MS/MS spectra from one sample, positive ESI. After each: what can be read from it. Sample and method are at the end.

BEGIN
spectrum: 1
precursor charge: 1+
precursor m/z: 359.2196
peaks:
359.2168/78 <precursor>
357.6945/9
357.2048/14
343.2331/9
341.2048/24 <C20H30NaO3+ loss of H2O>
338.3881/10
330.1787/9
325.2498/10
313.1737/20 <C18H26NaO3+ loss of C2H6O>
302.3109/9
282.1626/9
274.1510/18
273.1456/67
261.1583/12
261.1358/16
259.1743/9
247.1320/10
245.0806/10 <C12H14NaO4+ loss of C8H18>
235.1196/9
234.1201/21
233.1138/100 <C12H18NaO3+ loss of C8H14O>
230.1231/9
221.1137/24 <C11H18NaO3+ loss of C9H14O>
213.1218/23
207.1408/12
201.1265/9
199.1190/9
195.1097/10
192.1106/25
183.1130/8
181.0844/16
172.0866/9
157.0841/9
145.1065/11
109.0641/21
83.8985/9
END
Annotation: Composition C20H32NaO4+; not identified further. This ion alone may not settle the call. RT 437 s.

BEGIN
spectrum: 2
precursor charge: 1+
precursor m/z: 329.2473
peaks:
329.2484/100 <precursor>
284.2036/9
283.2044/32 <C20H27O+ loss of C2H6O>
265.1917/10
241.1932/7 <C18H25+ loss of C4H8O2>
237.1570/7
215.1736/9
215.1425/6 <C15H19O+ loss of C7H14O>
213.1315/7
202.1642/9
199.1492/12 <C15H19+ loss of C7H14O2>
197.1318/8 <C15H17+ loss of C7H16O2>
187.1484/14 <C14H19+ loss of C8H14O2>
185.1333/18 <C14H17+ loss of C8H16O2>
181.0975/8
173.1303/7
173.0942/11 <C12H13O+ loss of C10H20O>
171.1191/9
163.1055/8
161.1270/7
159.1170/18 <C12H15+ loss of C10H18O2>
147.1187/8
146.1100/7
143.1087/7
141.9539/7
141.0712/9 <C11H9+ loss of C11H24O2>
131.0834/17
130.0766/6
129.0691/10 <C10H9+>
124.0331/7
121.1013/8 <C9H13+>
120.0949/8
119.0855/15 <C9H11+>
117.0701/17 <C9H9+>
105.0733/7
91.0531/7 <C7H7+>
END
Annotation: Composition C22H33O2+; not identified further. RT 442 s.

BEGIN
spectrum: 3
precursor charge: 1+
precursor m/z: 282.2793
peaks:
282.2785/100 <precursor>
266.2463/7 <C17H32NO+ loss of CH4>
265.2535/32 <C18H33O+ loss of NH3>
248.2444/10
247.2401/39 <C18H31+ loss of H2O + NH3>
243.9010/5
232.1109/4
226.2130/7
209.1894/4 <C14H25O+ loss of C4H11N>
206.1307/5
205.1917/4
195.1313/4
191.1745/4
185.1288/4
184.1706/5 <C11H22NO+ loss of C7H14>
181.1556/4
170.1547/4 <C10H20NO+ loss of C8H16>
169.1592/5 <C11H21O+ loss of C7H15N>
167.1822/4
165.1655/9 <C12H21+ loss of C6H15NO>
155.1443/8 <C10H19O+ loss of C8H17N>
153.1280/4 <C10H17O+ loss of C8H19N>
151.1481/5 <C11H19+ loss of C7H17NO>
149.1325/8 <C11H17+ loss of C7H19NO>
149.0231/4
139.1116/4 <C9H15O+ loss of C9H21N>
128.1040/6
126.0962/4
125.1325/4 <C9H17+ loss of C9H19NO>
115.0941/4
114.0904/11 <C6H12NO+ loss of C12H24>
109.1035/4
100.0750/8 <C5H10NO+ loss of C13H26>
99.0930/5
97.0981/9
95.0827/4
END
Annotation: Composition C18H36NO+; not identified further. RT 498 s.

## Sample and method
Organism: Cyanobacteria
Mass spectrometer: maXis
Preparation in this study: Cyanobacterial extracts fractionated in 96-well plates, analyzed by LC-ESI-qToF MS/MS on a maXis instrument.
This injection: method: LC-ESI-qToF MS/MS, maXis
Dataset: Cyanobacteria
